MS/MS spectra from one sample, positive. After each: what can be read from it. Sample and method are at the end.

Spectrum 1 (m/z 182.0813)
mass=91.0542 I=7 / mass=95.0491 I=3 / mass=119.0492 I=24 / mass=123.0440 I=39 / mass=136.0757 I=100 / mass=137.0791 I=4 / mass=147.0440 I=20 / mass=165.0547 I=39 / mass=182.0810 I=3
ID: Neutral losses: H3N (ammonia) to 165.0547, CH2O2 (formic acid (or H2O + CO)) to 136.0757. Diagnostic: 136.0757 tyrosine immonium. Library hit: Tyrosine; C9H11NO3; [M+H]+; NC(Cc1ccc(O)cc1)C(=O)O. Belongs to Carboxylic acids and derivatives. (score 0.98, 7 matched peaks). RT = 0.5 min

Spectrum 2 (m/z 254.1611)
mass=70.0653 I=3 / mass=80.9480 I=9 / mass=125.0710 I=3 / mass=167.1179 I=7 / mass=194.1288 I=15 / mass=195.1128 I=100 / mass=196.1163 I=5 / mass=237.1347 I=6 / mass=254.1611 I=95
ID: Ion formula C11H20N5O2+; adduct and structure open. Likely class: Carboxylic acids and derivatives. (p = 1.00). RT = 0.3 min

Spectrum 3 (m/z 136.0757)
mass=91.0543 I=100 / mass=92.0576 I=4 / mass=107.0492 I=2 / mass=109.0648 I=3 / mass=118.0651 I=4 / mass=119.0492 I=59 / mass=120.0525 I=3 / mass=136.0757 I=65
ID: Ion formula C8H10NO+; adduct and structure open. Possibly formed in the source. (p = 1.00). RT = 0.5 min

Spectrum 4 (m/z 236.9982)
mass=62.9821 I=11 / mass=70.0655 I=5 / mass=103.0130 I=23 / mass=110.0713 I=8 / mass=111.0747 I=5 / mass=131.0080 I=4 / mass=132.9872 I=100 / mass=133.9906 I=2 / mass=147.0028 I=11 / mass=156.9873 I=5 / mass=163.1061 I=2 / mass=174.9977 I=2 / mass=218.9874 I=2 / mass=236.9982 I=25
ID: Not annotated. RT = 0.5 min

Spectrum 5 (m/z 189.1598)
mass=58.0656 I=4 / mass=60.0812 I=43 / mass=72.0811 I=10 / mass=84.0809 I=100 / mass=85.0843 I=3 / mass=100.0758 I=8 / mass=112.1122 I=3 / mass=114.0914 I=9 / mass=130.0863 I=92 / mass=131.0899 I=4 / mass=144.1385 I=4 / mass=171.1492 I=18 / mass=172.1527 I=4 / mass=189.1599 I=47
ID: Losses: C3H9N (trimethylamine) to 130.0863. Marker ions: 60.0812 protonated trimethylamine. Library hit: Nepsilon,nepsilon,nepsilon-trimethyllysine; C9H20N2O2; [M+H]+; C[N+](C)(C)CCCCC(N)C(=O)[O-]. Class: Organic acids and derivatives > Carboxylic acids and derivatives. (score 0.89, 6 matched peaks). RT = 0.3 min

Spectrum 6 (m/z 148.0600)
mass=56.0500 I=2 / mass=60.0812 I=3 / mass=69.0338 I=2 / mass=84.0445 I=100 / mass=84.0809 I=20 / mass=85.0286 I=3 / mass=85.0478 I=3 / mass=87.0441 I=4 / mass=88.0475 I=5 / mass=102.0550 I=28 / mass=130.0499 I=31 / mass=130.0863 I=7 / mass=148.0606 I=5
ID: Assigned ions: 130.0499 C5H8NO3+, 102.0550 C4H8NO2+, 84.0445 C4H6NO+. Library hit: glutamic acid; C5H9NO4; [M+H]+; NC(CCC(=O)O)C(=O)O. Belongs to Organic acids and derivatives / Carboxylic acids and derivatives. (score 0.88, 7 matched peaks). RT = 0.4 min

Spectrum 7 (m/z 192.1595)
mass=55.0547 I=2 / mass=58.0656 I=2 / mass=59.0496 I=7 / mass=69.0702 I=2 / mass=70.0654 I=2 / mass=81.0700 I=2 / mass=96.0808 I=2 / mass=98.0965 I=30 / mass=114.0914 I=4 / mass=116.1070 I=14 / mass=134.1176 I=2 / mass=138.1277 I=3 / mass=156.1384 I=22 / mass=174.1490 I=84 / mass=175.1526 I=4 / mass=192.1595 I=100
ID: Neutral formula C9H21NO3 ([M+H]+); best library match Triisopropanolamine, SMILES CC(O)CN(CC(C)O)CC(C)O. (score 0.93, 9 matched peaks). RT = 0.4 min

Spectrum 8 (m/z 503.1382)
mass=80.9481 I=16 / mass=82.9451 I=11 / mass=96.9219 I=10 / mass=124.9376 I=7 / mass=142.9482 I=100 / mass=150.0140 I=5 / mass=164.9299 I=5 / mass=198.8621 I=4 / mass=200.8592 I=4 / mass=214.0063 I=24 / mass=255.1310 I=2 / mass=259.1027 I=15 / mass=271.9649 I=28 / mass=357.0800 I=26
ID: No confident match or formula. RT = 0.4 min

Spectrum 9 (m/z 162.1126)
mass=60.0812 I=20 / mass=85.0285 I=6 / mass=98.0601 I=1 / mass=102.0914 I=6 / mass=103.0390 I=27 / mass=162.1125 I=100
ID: Peaks explained: 103.0390 C4H7O3+, 102.0914 C5H12NO+, 85.0285 C4H5O2+, 60.0812 C3H10N+. Ion formula C7H16NO3+; adduct and structure open. (p = 1.00). RT = 0.3 min

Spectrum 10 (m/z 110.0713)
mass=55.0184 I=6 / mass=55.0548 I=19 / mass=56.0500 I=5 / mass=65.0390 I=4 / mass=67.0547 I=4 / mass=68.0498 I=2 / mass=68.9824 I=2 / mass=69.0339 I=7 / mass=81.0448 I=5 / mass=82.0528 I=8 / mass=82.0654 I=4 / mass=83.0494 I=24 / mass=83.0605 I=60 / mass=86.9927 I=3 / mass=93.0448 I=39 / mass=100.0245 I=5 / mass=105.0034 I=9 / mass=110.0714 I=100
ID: Ion formula C5H8N3+; adduct and structure open. Possibly formed in the source. (p = 1.00). RT = 0.4 min

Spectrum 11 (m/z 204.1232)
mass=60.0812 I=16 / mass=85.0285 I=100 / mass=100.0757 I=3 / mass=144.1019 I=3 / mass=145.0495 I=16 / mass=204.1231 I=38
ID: Fragment formulas: 145.0495 C6H9O4+, 85.0285 C4H5O2+, 60.0812 C3H10N+. Ion formula C9H18NO4+; adduct and structure open. Likely class: Carboxylic acids and derivatives. (p = 1.00). RT = 0.5 min

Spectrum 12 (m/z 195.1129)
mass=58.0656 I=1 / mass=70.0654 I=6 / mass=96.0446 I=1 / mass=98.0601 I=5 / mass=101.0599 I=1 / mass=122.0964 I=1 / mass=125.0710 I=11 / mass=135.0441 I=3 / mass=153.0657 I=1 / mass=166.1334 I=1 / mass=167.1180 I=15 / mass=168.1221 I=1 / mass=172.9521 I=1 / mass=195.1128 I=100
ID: Likely formula C10H14N2O2 ([M+H]+, ion C10H15N2O2+). Likely class: Carboxylic acids and derivatives. (p = 0.94). RT = 0.5 min.
Ranked candidates for C10H14N2O2 [M+H]+: O=C1C2CCCN2C(=O)C2CCCN12, p=0.28 | C=CCC1NC(=O)C2CCCN2C1=O, p=0.18 | not listed, p=0.54

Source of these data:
Organism: Escherichia coli
MS platform: Q Exactive
Preparation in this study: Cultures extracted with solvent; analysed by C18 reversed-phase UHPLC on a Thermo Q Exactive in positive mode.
Method: C18 RP-UHPLC positive, Q Exactive
Data set: cheese cultures - Jan 2018
